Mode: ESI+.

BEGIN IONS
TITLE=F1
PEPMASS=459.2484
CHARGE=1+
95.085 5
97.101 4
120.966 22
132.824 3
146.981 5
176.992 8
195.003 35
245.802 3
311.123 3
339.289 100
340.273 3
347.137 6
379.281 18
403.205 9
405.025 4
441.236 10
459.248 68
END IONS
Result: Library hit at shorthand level: LPA 18:1 | C21H41O7P | [M+Na]+. Observed at 20.5 min.
Assigned peaks: 95.085 C7H11+ | 146.981 C2H5NaO4P+ | 176.992 C3H7NaO5P+ | 195.003 C3H9NaO6P+ | 379.281 C21H40NaO4+ (loss of HPO3) | 441.236 C21H39NaO6P+ (loss of H2O) | 459.248 C21H41NaO7P+ (precursor)

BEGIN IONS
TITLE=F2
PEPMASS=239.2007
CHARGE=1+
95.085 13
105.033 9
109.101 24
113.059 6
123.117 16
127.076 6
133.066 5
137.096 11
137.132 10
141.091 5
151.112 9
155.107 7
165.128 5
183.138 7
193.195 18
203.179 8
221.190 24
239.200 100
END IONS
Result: C15H27O2+; most likely C15H26O2 as [M+H]+. No structure assigned. Observed at 16.1 min.
Assigned peaks: 95.085 C7H11+ (loss of C8H16O2) | 109.101 C8H13+ (loss of C7H14O2) | 113.059 C6H9O2+ (loss of C9H18) | 123.117 C9H15+ (loss of C6H12O2) | 127.076 C7H11O2+ (loss of C8H16) | 137.096 C9H13O+ (loss of C6H14O) | 137.132 C10H17+ (loss of C5H10O2) | 141.091 C8H13O2+ (loss of C7H14) | 151.112 C10H15O+ (loss of C5H12O) | 155.107 C9H15O2+ (loss of C6H12) | 165.128 C11H17O+ (loss of C4H10O) | 183.138 C11H19O2+ (loss of C4H8) | 193.195 C14H25+ (loss of CH2O2) | 203.179 C15H23+ (loss of 2 H2O) | 221.190 C15H25O+ (loss of H2O) | 239.200 C15H27O2+ (precursor)

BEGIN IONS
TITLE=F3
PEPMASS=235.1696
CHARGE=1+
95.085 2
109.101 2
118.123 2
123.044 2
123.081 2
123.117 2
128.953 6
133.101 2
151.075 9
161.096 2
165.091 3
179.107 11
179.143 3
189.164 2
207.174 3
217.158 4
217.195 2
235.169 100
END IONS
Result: C15H23O2+; most likely C15H22O2 as [M+H]+. No structure assigned. Observed at 17.4 min.
Assigned peaks: 95.085 C7H11+ (loss of C8H12O2) | 109.101 C8H13+ (loss of C7H10O2) | 123.044 C7H7O2+ (loss of C8H16) | 123.081 C8H11O+ (loss of C7H12O) | 123.117 C9H15+ (loss of C6H8O2) | 133.101 C10H13+ (loss of C5H10O2) | 151.075 C9H11O2+ (loss of C6H12) | 161.096 C11H13O+ (loss of C4H10O) | 165.091 C10H13O2+ (loss of C5H10) | 179.107 C11H15O2+ (loss of C4H8) | 179.143 C12H19O+ (loss of C3H4O) | 189.164 C14H21+ (loss of CH2O2) | 207.174 C14H23O+ (loss of CO) | 217.158 C15H21O+ (loss of H2O) | 235.169 C15H23O2+ (precursor)

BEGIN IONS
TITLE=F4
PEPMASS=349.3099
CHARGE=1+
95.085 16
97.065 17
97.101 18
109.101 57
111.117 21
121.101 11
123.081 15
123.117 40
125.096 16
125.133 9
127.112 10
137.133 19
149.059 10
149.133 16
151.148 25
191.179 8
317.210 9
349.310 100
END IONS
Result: Ion formula C23H41O2+; adduct and structure open. Observed at 17.4 min.
Assigned peaks: 95.085 C7H11+ | 97.065 C6H9O+ | 97.101 C7H13+ | 109.101 C8H13+ | 111.117 C8H15+ | 121.101 C9H13+ | 123.081 C8H11O+ | 123.117 C9H15+ | 125.096 C8H13O+ | 125.133 C9H17+ | 127.112 C8H15O+ | 137.133 C10H17+ | 149.133 C11H17+ | 151.148 C11H19+ (loss of C12H22O2) | 191.179 C14H23+ (loss of C9H18O2) | 349.310 C23H41O2+ (precursor)

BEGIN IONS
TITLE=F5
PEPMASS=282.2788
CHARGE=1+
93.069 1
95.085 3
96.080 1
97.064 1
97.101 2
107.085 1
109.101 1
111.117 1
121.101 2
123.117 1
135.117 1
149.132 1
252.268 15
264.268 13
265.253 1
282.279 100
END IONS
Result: Lipid SPB 18:1;O2 (C18H37NO2, [M+H-H2O]+), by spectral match. Only the carbons, unsaturation and extra oxygens of the chain are known. Observed at 20.4 min.
Assigned peaks: 93.069 C7H9+ (loss of C11H27NO) | 95.085 C7H11+ (loss of C11H25NO) | 97.101 C7H13+ (loss of C11H23NO) | 107.085 C8H11+ (loss of C10H25NO) | 109.101 C8H13+ (loss of C10H23NO) | 121.101 C9H13+ (loss of C9H23NO) | 135.117 C10H15+ (loss of C8H21NO) | 252.268 C17H34N+ (loss of CH2O) | 264.268 C18H34N+ (loss of H2O) | 265.253 C18H33O+ (loss of NH3) | 282.279 C18H36NO+ (precursor)

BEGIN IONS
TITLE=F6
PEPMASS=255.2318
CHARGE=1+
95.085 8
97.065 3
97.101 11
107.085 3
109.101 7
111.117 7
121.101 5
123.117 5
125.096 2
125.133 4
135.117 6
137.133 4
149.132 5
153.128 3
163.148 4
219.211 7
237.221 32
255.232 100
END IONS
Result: Ion formula C16H31O2+; adduct and structure open. Observed at 19.0 min.
Assigned peaks: 95.085 C7H11+ (loss of C9H20O2) | 97.065 C6H9O+ (loss of C10H22O) | 97.101 C7H13+ (loss of C9H18O2) | 107.085 C8H11+ (loss of C8H20O2) | 109.101 C8H13+ (loss of C8H18O2) | 111.117 C8H15+ (loss of C8H16O2) | 121.101 C9H13+ (loss of C7H18O2) | 123.117 C9H15+ (loss of C7H16O2) | 125.096 C8H13O+ (loss of C8H18O) | 125.133 C9H17+ (loss of C7H14O2) | 135.117 C10H15+ (loss of C6H16O2) | 137.133 C10H17+ (loss of C6H14O2) | 153.128 C10H17O+ (loss of C6H14O) | 219.211 C16H27+ (loss of 2 H2O) | 237.221 C16H29O+ (loss of H2O) | 255.232 C16H31O2+ (precursor)

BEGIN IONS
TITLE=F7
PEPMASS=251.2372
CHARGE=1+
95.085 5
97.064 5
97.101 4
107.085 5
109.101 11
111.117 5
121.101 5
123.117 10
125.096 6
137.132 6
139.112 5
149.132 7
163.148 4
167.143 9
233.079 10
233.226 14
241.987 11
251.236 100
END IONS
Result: Ion formula C17H31O+; adduct and structure open. Observed at 20.8 min.
Assigned peaks: 95.085 C7H11+ (loss of C10H20O) | 97.064 C6H9O+ (loss of C11H22) | 97.101 C7H13+ (loss of C10H18O) | 107.085 C8H11+ (loss of C9H20O) | 109.101 C8H13+ (loss of C9H18O) | 111.117 C8H15+ (loss of C9H16O) | 121.101 C9H13+ (loss of C8H18O) | 123.117 C9H15+ (loss of C8H16O) | 125.096 C8H13O+ (loss of C9H18) | 137.132 C10H17+ (loss of C7H14O) | 139.112 C9H15O+ (loss of C8H16) | 149.132 C11H17+ (loss of C6H14O) | 163.148 C12H19+ (loss of C5H12O) | 167.143 C11H19O+ (loss of C6H12) | 233.226 C17H29+ (loss of H2O) | 251.236 C17H31O+ (precursor)

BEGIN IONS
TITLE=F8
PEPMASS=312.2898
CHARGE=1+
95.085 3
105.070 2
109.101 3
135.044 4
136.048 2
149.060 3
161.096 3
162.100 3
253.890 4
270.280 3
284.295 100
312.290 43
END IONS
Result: C19H38NO2+; most likely C19H37NO2 as [M+H]+. No structure assigned. Observed at 17.4 min.
Assigned peaks: 284.295 C18H38NO+ (loss of CO) | 312.290 C19H38NO2+ (precursor)
Possible structures for C19H37NO2 [M+H]+ (probability): N-formyloctadecanamide, CCCCCCCCCCCCCCCCCC(=O)NC=O 0.16 | other 0.84

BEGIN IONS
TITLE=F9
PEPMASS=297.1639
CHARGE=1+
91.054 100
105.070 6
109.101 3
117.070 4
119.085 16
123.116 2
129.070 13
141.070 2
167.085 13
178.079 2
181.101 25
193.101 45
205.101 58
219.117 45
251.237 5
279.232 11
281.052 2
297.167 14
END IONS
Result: Ion formula C23H21+; adduct and structure open. Observed at 15.4 min.
Assigned peaks: 91.054 C7H7+ | 105.070 C8H9+ (loss of C15H12) | 119.085 C9H11+ (loss of C14H10) | 129.070 C10H9+ (loss of C13H12) | 167.085 C13H11+ (loss of C10H10) | 181.101 C14H13+ (loss of C9H8) | 193.101 C15H13+ (loss of C8H8) | 205.101 C16H13+ (loss of C7H8) | 219.117 C17H15+ (loss of C6H6) | 297.167 C23H21+ (precursor)

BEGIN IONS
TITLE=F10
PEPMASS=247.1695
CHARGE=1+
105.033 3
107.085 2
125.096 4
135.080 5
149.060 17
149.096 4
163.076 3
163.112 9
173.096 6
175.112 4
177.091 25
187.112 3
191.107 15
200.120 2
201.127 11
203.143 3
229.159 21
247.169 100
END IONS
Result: Ion formula C16H23O2+; adduct and structure open. Observed at 14.7 min.
Assigned peaks: 105.033 C7H5O+ (loss of C9H18O) | 107.085 C8H11+ (loss of C8H12O2) | 125.096 C8H13O+ (loss of C8H10O) | 135.080 C9H11O+ (loss of C7H12O) | 149.060 C9H9O2+ (loss of C7H14) | 149.096 C10H13O+ (loss of C6H10O) | 163.076 C10H11O2+ (loss of C6H12) | 163.112 C11H15O+ (loss of C5H8O) | 173.096 C12H13O+ (loss of C4H10O) | 175.112 C12H15O+ (loss of C4H8O) | 177.091 C11H13O2+ (loss of C5H10) | 187.112 C13H15O+ (loss of C3H8O) | 191.107 C12H15O2+ (loss of C4H8) | 201.127 C14H17O+ (loss of C2H6O) | 203.143 C14H19O+ (loss of C2H4O) | 229.159 C16H21O+ (loss of H2O) | 247.169 C16H23O2+ (precursor)

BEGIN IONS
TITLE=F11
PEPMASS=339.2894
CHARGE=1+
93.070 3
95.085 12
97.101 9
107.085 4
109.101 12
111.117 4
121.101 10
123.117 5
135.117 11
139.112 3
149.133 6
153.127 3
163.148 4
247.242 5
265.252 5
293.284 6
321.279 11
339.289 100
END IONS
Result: Ion formula C21H39O3+; adduct and structure open. Observed at 19.6 min.
Assigned peaks: 93.070 C7H9+ | 95.085 C7H11+ | 97.101 C7H13+ | 107.085 C8H11+ | 109.101 C8H13+ | 111.117 C8H15+ | 121.101 C9H13+ | 123.117 C9H15+ | 135.117 C10H15+ | 139.112 C9H15O+ | 149.133 C11H17+ (loss of C10H22O3) | 153.127 C10H17O+ (loss of C11H22O2) | 163.148 C12H19+ (loss of C9H20O3) | 247.242 C18H31+ (loss of C3H8O3) | 265.252 C18H33O+ (loss of C3H6O2) | 293.284 C20H37O+ (loss of CH2O2) | 321.279 C21H37O2+ (loss of H2O) | 339.289 C21H39O3+ (precursor)

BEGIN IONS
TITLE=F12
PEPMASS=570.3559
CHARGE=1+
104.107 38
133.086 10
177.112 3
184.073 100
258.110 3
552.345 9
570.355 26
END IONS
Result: LPC 22:5, C30H52NO7P, [M+H]+; lysophosphatidylcholine by its class-specific fragments. Double-bond position and branching are not determined. Observed at 17.4 min.
Assigned peaks: 104.107 C5H14NO+ | 184.073 C5H15NO4P+ | 552.345 C30H51NO6P+ (loss of H2O) | 570.355 C30H53NO7P+ (precursor)

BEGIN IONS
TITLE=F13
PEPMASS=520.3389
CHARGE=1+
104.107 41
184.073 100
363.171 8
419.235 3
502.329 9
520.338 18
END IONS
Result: [M+H]+ of LPC 18:2, C26H50NO7P (rule-based lipid annotation). The chain is known only by its carbons and double bonds. Observed at 17.8 min.
Assigned peaks: 104.107 C5H14NO+ | 184.073 C5H15NO4P+ | 502.329 C26H49NO6P+ (loss of H2O) | 520.338 C26H51NO7P+ (precursor)

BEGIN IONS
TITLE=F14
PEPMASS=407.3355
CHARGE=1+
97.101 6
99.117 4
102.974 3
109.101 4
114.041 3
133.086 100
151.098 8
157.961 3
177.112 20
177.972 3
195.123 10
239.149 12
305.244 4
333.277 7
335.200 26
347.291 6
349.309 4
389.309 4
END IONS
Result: C22H47O6+; most likely C22H46O6 as [M+H]+. No structure assigned. Observed at 18.7 min.
Assigned peaks: 97.101 C7H13+ | 99.117 C7H15+ | 109.101 C8H13+ | 195.123 C8H19O5+ | 239.149 C10H23O6+ (loss of C12H24)
Possible structures for C22H46O6 [M+H]+ (probability): Laureth-5, CCCCCCCCCCCCOCCOCCOCCOCCOCCO 0.25 | other 0.75

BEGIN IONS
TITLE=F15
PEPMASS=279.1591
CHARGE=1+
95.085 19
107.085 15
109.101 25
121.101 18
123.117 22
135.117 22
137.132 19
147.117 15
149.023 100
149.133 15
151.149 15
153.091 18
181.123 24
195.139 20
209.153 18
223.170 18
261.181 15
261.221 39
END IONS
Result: C16H23O4+; most likely C16H22O4 as [M+H]+. No structure assigned. Observed at 15.2 min.
Assigned peaks: 95.085 C7H11+ (loss of C9H12O4) | 107.085 C8H11+ (loss of C8H12O4) | 109.101 C8H13+ (loss of C8H10O4) | 121.101 C9H13+ (loss of C7H10O4) | 123.117 C9H15+ (loss of C7H8O4) | 135.117 C10H15+ (loss of C6H8O4) | 137.132 C10H17+ (loss of C6H6O4) | 147.117 C11H15+ (loss of C5H8O4) | 149.023 C8H5O3+ (loss of C8H18O) | 149.133 C11H17+ (loss of C5H6O4) | 151.149 C11H19+ (loss of C5H4O4) | 153.091 C9H13O2+ (loss of C7H10O2) | 181.123 C11H17O2+ (loss of C5H6O2) | 195.139 C12H19O2+ (loss of C4H4O2) | 209.153 C13H21O2+ (loss of C3H2O2) | 223.170 C14H23O2+ (loss of C2O2)
Possible structures for C16H22O4 [M+H]+ (probability): Dibutyl phthalate, CCCCOC(=O)c1ccccc1C(=O)OCCCC 0.22 | Diisobutyl phthalate, CC(C)COC(=O)c1ccccc1C(=O)OCC(C)C 0.09 | MEHP, CCCCC(CC)COC(=O)c1ccccc1C(=O)O 0.07 | Octyl hydrogen phthalate, CCCCCCCCOC(=O)c1ccccc1C(=O)O 0.05 | other 0.57

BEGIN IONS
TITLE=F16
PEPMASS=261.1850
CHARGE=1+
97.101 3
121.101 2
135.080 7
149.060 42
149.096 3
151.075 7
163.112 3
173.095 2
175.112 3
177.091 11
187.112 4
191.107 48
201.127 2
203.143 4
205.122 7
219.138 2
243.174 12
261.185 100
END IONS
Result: C17H25O2+; most likely C17H24O2 as [M+H]+. No structure assigned. Observed at 17.5 min.
Assigned peaks: 97.101 C7H13+ (loss of C10H12O2) | 121.101 C9H13+ (loss of C8H12O2) | 135.080 C9H11O+ (loss of C8H14O) | 149.060 C9H9O2+ (loss of C8H16) | 149.096 C10H13O+ (loss of C7H12O) | 151.075 C9H11O2+ (loss of C8H14) | 163.112 C11H15O+ (loss of C6H10O) | 175.112 C12H15O+ (loss of C5H10O) | 177.091 C11H13O2+ (loss of C6H12) | 187.112 C13H15O+ (loss of C4H10O) | 191.107 C12H15O2+ (loss of C5H10) | 203.143 C14H19O+ (loss of C3H6O) | 205.122 C13H17O2+ (loss of C4H8) | 219.138 C14H19O2+ (loss of C3H6) | 243.174 C17H23O+ (loss of H2O) | 261.185 C17H25O2+ (precursor)

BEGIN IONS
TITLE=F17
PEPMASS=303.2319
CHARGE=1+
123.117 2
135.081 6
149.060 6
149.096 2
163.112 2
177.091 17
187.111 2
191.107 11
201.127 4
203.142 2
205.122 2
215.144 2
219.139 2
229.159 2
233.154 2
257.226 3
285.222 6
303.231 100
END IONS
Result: Ion formula C20H31O2+; adduct and structure open. Observed at 20.9 min.
Assigned peaks: 123.117 C9H15+ (loss of C11H16O2) | 135.081 C9H11O+ (loss of C11H20O) | 149.060 C9H9O2+ (loss of C11H22) | 149.096 C10H13O+ (loss of C10H18O) | 163.112 C11H15O+ (loss of C9H16O) | 177.091 C11H13O2+ (loss of C9H18) | 187.111 C13H15O+ (loss of C7H16O) | 191.107 C12H15O2+ (loss of C8H16) | 201.127 C14H17O+ (loss of C6H14O) | 203.142 C14H19O+ (loss of C6H12O) | 205.122 C13H17O2+ (loss of C7H14) | 229.159 C16H21O+ (loss of C4H10O) | 233.154 C15H21O2+ (loss of C5H10) | 257.226 C19H29+ (loss of CH2O2) | 285.222 C20H29O+ (loss of H2O) | 303.231 C20H31O2+ (precursor)

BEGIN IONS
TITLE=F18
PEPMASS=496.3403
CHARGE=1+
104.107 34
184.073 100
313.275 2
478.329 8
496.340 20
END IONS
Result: Level 3: LPC 16:0 | C24H50NO7P | [M+H]+. The spectrum gives chain length, not branching or attachment site. Observed at 21.1 min.
Assigned peaks: 104.107 C5H14NO+ | 184.073 C5H15NO4P+ | 478.329 C24H49NO6P+ (loss of H2O) | 496.340 C24H51NO7P+ (precursor)

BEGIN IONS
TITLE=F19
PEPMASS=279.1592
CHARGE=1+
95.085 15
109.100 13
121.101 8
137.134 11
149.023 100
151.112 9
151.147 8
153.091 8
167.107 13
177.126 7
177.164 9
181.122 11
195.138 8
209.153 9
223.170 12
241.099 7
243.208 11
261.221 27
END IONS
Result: C16H23O4+; most likely C16H22O4 as [M+H]+. No structure assigned. Observed at 16.2 min.
Assigned peaks: 95.085 C7H11+ (loss of C9H12O4) | 109.100 C8H13+ (loss of C8H10O4) | 121.101 C9H13+ (loss of C7H10O4) | 149.023 C8H5O3+ (loss of C8H18O) | 151.112 C10H15O+ (loss of C6H8O3) | 153.091 C9H13O2+ (loss of C7H10O2) | 167.107 C10H15O2+ (loss of C6H8O2) | 177.126 C12H17O+ (loss of C4H6O3) | 177.164 C13H21+ (loss of C3H2O4) | 181.122 C11H17O2+ (loss of C5H6O2) | 195.138 C12H19O2+ (loss of C4H4O2) | 209.153 C13H21O2+ (loss of C3H2O2) | 223.170 C14H23O2+ (loss of C2O2)
Possible structures for C16H22O4 [M+H]+ (probability): Dibutyl phthalate, CCCCOC(=O)c1ccccc1C(=O)OCCCC 0.30 | MEHP, CCCCC(CC)COC(=O)c1ccccc1C(=O)O 0.08 | Diisobutyl phthalate, CC(C)COC(=O)c1ccccc1C(=O)OCC(C)C 0.05 | Octyl hydrogen phthalate, CCCCCCCCOC(=O)c1ccccc1C(=O)O 0.05 | other 0.52

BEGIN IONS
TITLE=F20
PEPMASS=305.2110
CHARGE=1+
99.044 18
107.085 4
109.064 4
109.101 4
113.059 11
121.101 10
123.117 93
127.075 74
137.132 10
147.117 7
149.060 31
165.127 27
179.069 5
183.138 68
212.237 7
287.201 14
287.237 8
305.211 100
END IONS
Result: Ion formula C19H29O3+; adduct and structure open. Observed at 15.7 min.
Assigned peaks: 99.044 C5H7O2+ | 107.085 C8H11+ (loss of C11H18O3) | 109.064 C7H9O+ (loss of C12H20O2) | 109.101 C8H13+ (loss of C11H16O3) | 113.059 C6H9O2+ (loss of C13H20O) | 121.101 C9H13+ (loss of C10H16O3) | 123.117 C9H15+ (loss of C10H14O3) | 127.075 C7H11O2+ (loss of C12H18O) | 137.132 C10H17+ (loss of C9H12O3) | 147.117 C11H15+ (loss of C8H14O3) | 149.060 C9H9O2+ (loss of C10H20O) | 165.127 C11H17O+ (loss of C8H12O2) | 179.069 C10H11O3+ (loss of C9H18) | 183.138 C11H19O2+ (loss of C8H10O) | 287.201 C19H27O2+ (loss of H2O) | 305.211 C19H29O3+ (precursor)

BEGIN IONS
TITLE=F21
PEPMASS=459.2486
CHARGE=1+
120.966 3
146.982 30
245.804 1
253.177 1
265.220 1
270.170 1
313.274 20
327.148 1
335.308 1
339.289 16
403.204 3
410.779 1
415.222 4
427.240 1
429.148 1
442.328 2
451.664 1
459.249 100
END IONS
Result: Ion formula C21H41NaO7P+; adduct and structure open. This ion alone may not settle the call. Observed at 19.5 min.
Assigned peaks: 146.982 C2H5NaO4P+ | 253.177 C13H26NaO3+ | 313.274 C19H37O3+ (loss of C2H4NaO4P) | 415.222 C19H37NaO6P+ (loss of C2H4O) | 459.249 C21H41NaO7P+ (precursor)

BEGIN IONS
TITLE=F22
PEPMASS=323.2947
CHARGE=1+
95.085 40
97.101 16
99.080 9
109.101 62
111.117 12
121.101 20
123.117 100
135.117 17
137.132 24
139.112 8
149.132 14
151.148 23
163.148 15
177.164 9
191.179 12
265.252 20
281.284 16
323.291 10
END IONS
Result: Ion formula C21H39O2+; adduct and structure open. Observed at 20.8 min.
Assigned peaks: 95.085 C7H11+ | 97.101 C7H13+ | 99.080 C6H11O+ | 109.101 C8H13+ | 111.117 C8H15+ | 121.101 C9H13+ | 123.117 C9H15+ | 135.117 C10H15+ (loss of C11H24O2) | 137.132 C10H17+ (loss of C11H22O2) | 139.112 C9H15O+ (loss of C12H24O) | 149.132 C11H17+ (loss of C10H22O2) | 151.148 C11H19+ (loss of C10H20O2) | 163.148 C12H19+ (loss of C9H20O2) | 177.164 C13H21+ (loss of C8H18O2) | 191.179 C14H23+ (loss of C7H16O2) | 265.252 C18H33O+ (loss of C3H6O) | 281.284 C19H37O+ (loss of C2H2O) | 323.291 C21H39O2+ (precursor)

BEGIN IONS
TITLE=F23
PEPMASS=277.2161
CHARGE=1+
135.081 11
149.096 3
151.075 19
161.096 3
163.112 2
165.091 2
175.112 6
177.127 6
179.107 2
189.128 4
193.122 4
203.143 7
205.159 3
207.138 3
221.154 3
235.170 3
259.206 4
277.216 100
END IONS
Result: Ion formula C18H29O2+; adduct and structure open. Observed at 20.7 min.
Assigned peaks: 135.081 C9H11O+ (loss of C9H18O) | 149.096 C10H13O+ (loss of C8H16O) | 151.075 C9H11O2+ (loss of C9H18) | 161.096 C11H13O+ (loss of C7H16O) | 163.112 C11H15O+ (loss of C7H14O) | 165.091 C10H13O2+ (loss of C8H16) | 175.112 C12H15O+ (loss of C6H14O) | 177.127 C12H17O+ (loss of C6H12O) | 179.107 C11H15O2+ (loss of C7H14) | 189.128 C13H17O+ (loss of C5H12O) | 193.122 C12H17O2+ (loss of C6H12) | 203.143 C14H19O+ (loss of C4H10O) | 205.159 C14H21O+ (loss of C4H8O) | 207.138 C13H19O2+ (loss of C5H10) | 221.154 C14H21O2+ (loss of C4H8) | 235.170 C15H23O2+ (loss of C3H6) | 259.206 C18H27O+ (loss of H2O) | 277.216 C18H29O2+ (precursor)

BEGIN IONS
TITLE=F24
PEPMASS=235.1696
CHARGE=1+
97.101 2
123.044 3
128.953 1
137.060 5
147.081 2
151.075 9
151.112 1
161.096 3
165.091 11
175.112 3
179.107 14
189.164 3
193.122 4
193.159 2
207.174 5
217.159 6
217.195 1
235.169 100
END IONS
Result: C15H23O2+; most likely C15H22O2 as [M+H]+. No structure assigned. Observed at 18.4 min.
Assigned peaks: 97.101 C7H13+ (loss of C8H10O2) | 123.044 C7H7O2+ (loss of C8H16) | 137.060 C8H9O2+ (loss of C7H14) | 147.081 C10H11O+ (loss of C5H12O) | 151.075 C9H11O2+ (loss of C6H12) | 151.112 C10H15O+ (loss of C5H8O) | 161.096 C11H13O+ (loss of C4H10O) | 165.091 C10H13O2+ (loss of C5H10) | 175.112 C12H15O+ (loss of C3H8O) | 179.107 C11H15O2+ (loss of C4H8) | 189.164 C14H21+ (loss of CH2O2) | 193.122 C12H17O2+ (loss of C3H6) | 193.159 C13H21O+ (loss of C2H2O) | 207.174 C14H23O+ (loss of CO) | 217.159 C15H21O+ (loss of H2O) | 235.169 C15H23O2+ (precursor)

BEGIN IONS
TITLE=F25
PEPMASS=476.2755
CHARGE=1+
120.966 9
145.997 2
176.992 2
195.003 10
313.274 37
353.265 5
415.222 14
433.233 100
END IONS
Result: LPE 16:0, C21H44NO7P, [M+Na]+ (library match). Observed at 19.5 min.
Assigned peaks: 145.997 C2H6NNaO3P+ | 176.992 C3H7NaO5P+ | 195.003 C3H9NaO6P+ | 313.274 C19H37O3+ (loss of C2H7NNaO4P) | 353.265 C19H38NaO4+ (loss of C2H6NO3P) | 415.222 C19H37NaO6P+ (loss of C2H7NO) | 433.233 C19H39NaO7P+ (loss of C2H5N)

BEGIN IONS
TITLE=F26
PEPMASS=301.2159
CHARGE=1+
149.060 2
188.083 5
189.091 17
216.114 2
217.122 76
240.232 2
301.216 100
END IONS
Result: Ion formula C20H29O2+; adduct and structure open. Observed at 18.7 min.
Assigned peaks: 189.091 C12H13O2+ (loss of C8H16) | 217.122 C14H17O2+ (loss of C6H12) | 301.216 C20H29O2+ (precursor)

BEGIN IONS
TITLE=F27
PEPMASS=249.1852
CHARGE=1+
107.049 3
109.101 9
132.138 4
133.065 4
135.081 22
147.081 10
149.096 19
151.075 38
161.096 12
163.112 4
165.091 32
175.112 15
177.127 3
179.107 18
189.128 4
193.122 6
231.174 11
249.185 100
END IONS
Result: C16H25O2+; most likely C16H24O2 as [M+H]+. No structure assigned. Observed at 16.7 min.
Assigned peaks: 107.049 C7H7O+ (loss of C9H18O) | 109.101 C8H13+ (loss of C8H12O2) | 133.065 C9H9O+ (loss of C7H16O) | 135.081 C9H11O+ (loss of C7H14O) | 147.081 C10H11O+ (loss of C6H14O) | 149.096 C10H13O+ (loss of C6H12O) | 151.075 C9H11O2+ (loss of C7H14) | 161.096 C11H13O+ (loss of C5H12O) | 163.112 C11H15O+ (loss of C5H10O) | 165.091 C10H13O2+ (loss of C6H12) | 175.112 C12H15O+ (loss of C4H10O) | 177.127 C12H17O+ (loss of C4H8O) | 179.107 C11H15O2+ (loss of C5H10) | 189.128 C13H17O+ (loss of C3H8O) | 193.122 C12H17O2+ (loss of C4H8) | 231.174 C16H23O+ (loss of H2O) | 249.185 C16H25O2+ (precursor)

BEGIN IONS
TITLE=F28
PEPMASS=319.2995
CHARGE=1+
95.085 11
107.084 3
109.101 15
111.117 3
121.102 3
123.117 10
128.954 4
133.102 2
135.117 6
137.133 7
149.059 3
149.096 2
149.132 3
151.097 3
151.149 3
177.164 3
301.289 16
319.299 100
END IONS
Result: Ion formula C22H39O+; adduct and structure open. Class: Fatty Acyls. Observed at 20.7 min.
Assigned peaks: 95.085 C7H11+ | 109.101 C8H13+ | 111.117 C8H15+ | 121.102 C9H13+ (loss of C13H26O) | 123.117 C9H15+ (loss of C13H24O) | 133.102 C10H13+ (loss of C12H26O) | 135.117 C10H15+ (loss of C12H24O) | 137.133 C10H17+ (loss of C12H22O) | 149.096 C10H13O+ (loss of C12H26) | 149.132 C11H17+ (loss of C11H22O) | 177.164 C13H21+ (loss of C9H18O) | 301.289 C22H37+ (loss of H2O) | 319.299 C22H39O+ (precursor)

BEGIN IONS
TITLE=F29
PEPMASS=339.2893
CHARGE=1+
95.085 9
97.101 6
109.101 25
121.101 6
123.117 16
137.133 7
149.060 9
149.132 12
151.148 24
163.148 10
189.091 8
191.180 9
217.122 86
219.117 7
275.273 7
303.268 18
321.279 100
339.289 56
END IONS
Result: Ion formula C21H39O3+; adduct and structure open. Observed at 15.0 min.
Assigned peaks: 95.085 C7H11+ | 97.101 C7H13+ | 109.101 C8H13+ | 121.101 C9H13+ | 123.117 C9H15+ | 137.133 C10H17+ | 149.132 C11H17+ (loss of C10H22O3) | 151.148 C11H19+ (loss of C10H20O3) | 163.148 C12H19+ (loss of C9H20O3) | 191.180 C14H23+ (loss of C7H16O3) | 275.273 C20H35+ (loss of CH2O2 + H2O) | 303.268 C21H35O+ (loss of 2 H2O) | 321.279 C21H37O2+ (loss of H2O) | 339.289 C21H39O3+ (precursor)

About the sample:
Sample origin: Homo sapiens
Instrument: LTQ Orbitrap Velos
Sample metadata: time: 36 h; material: primary lung fibroblasts; method: lipidomics LC-MS/MS, positive mode, HSS T3, LTQ Orbitrap Velos; treatment: icMERS-CoV infection
Title: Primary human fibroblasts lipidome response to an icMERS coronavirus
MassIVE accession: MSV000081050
